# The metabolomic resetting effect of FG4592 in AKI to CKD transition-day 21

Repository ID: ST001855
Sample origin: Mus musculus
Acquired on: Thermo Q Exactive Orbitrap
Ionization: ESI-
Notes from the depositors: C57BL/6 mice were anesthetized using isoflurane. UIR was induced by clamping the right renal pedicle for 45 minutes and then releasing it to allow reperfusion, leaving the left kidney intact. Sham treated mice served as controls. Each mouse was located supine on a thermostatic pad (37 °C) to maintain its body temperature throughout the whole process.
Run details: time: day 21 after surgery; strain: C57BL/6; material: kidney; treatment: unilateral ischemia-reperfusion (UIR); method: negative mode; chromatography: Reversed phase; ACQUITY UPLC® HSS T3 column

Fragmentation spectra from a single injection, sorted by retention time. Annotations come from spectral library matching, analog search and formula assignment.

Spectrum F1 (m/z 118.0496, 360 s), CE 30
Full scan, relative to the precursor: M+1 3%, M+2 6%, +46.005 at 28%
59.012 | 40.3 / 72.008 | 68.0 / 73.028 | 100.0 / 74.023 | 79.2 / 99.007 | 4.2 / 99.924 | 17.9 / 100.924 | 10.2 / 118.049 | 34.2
C4H8NO3-; most likely C4H9NO3 as [M-H]-. No structure assigned.
Fragment ions: 59.012 C2H3O2- loss of C2H5NO; 72.008 C2H2NO2- loss of C2H6O; 73.028 C3H5O2- loss of CH3NO; 74.023 C2H4NO2- loss of C2H4O; 118.049 C4H8NO3- precursor
Chance of each structure for C4H9NO3 [M-H]-: threonine, CC(O)C(N)C(=O)O (45%); O-methylserine, COCC(N)C(=O)O (15%); 1-nitrosobutane-2,3-diol, CC(O)C(O)CN=O (3%); not listed (37%)

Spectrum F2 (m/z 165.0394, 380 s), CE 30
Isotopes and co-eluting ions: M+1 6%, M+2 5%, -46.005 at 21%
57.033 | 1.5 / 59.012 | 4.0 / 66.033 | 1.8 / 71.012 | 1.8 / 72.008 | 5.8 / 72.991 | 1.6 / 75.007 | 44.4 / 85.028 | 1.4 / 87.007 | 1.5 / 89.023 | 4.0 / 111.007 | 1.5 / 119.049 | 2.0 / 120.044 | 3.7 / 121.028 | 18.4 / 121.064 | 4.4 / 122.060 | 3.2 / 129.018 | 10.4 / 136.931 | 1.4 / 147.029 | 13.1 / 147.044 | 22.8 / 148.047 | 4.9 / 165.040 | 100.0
Composition C5H9O6-; not identified further. Likely class: Organooxygen compounds.
Fragment ions: 59.012 C2H3O2-; 71.012 C3H3O2- loss of C2H6O4; 75.007 C2H3O3- loss of C3H6O3; 89.023 C3H5O3- loss of C2H4O3; 129.018 C5H5O4- loss of 2 H2O; 147.029 C5H7O5- loss of H2O; 165.040 C5H9O6- precursor

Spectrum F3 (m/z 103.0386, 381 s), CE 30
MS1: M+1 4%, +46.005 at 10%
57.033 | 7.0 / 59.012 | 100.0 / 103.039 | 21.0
Composition C4H7O3-; not identified further.
Fragment ions: 57.033 C3H5O- loss of CH2O2; 59.012 C2H3O2- loss of C2H4O; 103.039 C4H7O3- precursor

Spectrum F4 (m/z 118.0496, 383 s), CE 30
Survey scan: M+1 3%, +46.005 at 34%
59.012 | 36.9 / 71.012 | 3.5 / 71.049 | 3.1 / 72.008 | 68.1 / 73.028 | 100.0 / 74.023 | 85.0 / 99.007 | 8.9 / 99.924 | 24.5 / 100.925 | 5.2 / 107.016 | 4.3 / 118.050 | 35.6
C4H8NO3-; most likely C4H9NO3 as [M-H]-. No structure assigned.
Fragment ions: 59.012 C2H3O2- loss of C2H5NO; 72.008 C2H2NO2- loss of C2H6O; 73.028 C3H5O2- loss of CH3NO; 74.023 C2H4NO2- loss of C2H4O; 118.050 C4H8NO3- precursor
Chance of each structure for C4H9NO3 [M-H]-: threonine, CC(O)C(N)C(=O)O (45%); O-methylserine, COCC(N)C(=O)O (15%); 1-nitrosobutane-2,3-diol, CC(O)C(O)CN=O (3%); not listed (37%)

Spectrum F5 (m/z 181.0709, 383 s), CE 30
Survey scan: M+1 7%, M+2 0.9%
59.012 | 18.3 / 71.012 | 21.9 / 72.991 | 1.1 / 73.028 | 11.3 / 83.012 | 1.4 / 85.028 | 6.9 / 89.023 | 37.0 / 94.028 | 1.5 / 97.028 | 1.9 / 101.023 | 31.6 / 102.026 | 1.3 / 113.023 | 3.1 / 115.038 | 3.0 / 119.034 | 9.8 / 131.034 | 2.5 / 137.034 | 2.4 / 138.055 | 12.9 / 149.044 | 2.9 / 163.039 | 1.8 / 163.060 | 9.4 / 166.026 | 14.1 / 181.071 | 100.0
Level 3: C6H14O6 | [M-H]- | Mannitol or isomer | C(O)(CO)C(O)C(O)C(O)CO. Belongs to Organic oxygen compounds > Organooxygen compounds.
Fragment ions: 59.012 C2H3O2-; 71.012 C3H3O2-; 73.028 C3H5O2-; 83.012 C4H3O2- loss of C2H10O4; 85.028 C4H5O2- loss of C2H8O4; 89.023 C3H5O3- loss of C3H8O3; 97.028 C5H5O2- loss of CH8O4; 101.023 C4H5O3- loss of C2H8O3; 113.023 C5H5O3- loss of CH8O3; 115.038 C5H7O3- loss of CH6O3; 119.034 C4H7O4- loss of C2H6O2; 131.034 C5H7O4- loss of CH6O2; 149.044 C5H9O5- loss of CH4O; 163.060 C6H11O5- loss of H2O; 181.071 C6H13O6- precursor

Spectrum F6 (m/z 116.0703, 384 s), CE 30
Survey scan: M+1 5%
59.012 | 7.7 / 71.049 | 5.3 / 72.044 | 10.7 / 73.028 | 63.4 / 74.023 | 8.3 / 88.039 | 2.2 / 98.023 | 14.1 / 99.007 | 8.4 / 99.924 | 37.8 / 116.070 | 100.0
C5H10NO2-; most likely C5H11NO2 as [M-H]-. No structure assigned. Likely class: Carboxylic acids and derivatives.
Fragment ions: 59.012 C2H3O2- loss of C3H7N; 71.049 C4H7O- loss of CH3NO; 72.044 C3H6NO- loss of C2H4O; 73.028 C3H5O2- loss of C2H5N; 74.023 C2H4NO2- loss of C3H6; 116.070 C5H10NO2- precursor
Chance of each structure for C5H11NO2 [M-H]-: VALINE, CC(C)C(N)C(=O)O (10%); not listed (90%)

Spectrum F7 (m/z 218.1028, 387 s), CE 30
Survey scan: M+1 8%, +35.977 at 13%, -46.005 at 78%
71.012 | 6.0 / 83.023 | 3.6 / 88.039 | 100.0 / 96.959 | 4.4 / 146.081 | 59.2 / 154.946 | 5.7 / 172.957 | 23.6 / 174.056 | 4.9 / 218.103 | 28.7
Composition C9H16NO5-; not identified further.
Fragment ions: 71.012 C3H3O2-; 88.039 C3H6NO2-; 146.081 C6H12NO3- loss of C3H4O2; 218.103 C9H16NO5- precursor

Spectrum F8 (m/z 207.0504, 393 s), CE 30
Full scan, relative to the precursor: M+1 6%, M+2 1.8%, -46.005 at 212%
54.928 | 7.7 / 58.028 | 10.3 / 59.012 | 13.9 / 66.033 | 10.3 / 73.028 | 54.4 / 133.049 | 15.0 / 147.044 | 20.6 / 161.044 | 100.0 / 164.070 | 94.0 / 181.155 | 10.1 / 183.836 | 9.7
Composition C7H11O7-; not identified further.
Fragment ions: 59.012 C2H3O2-; 73.028 C3H5O2-; 133.049 C5H9O4- loss of C2H2O3; 161.044 C6H9O5- loss of CH2O2
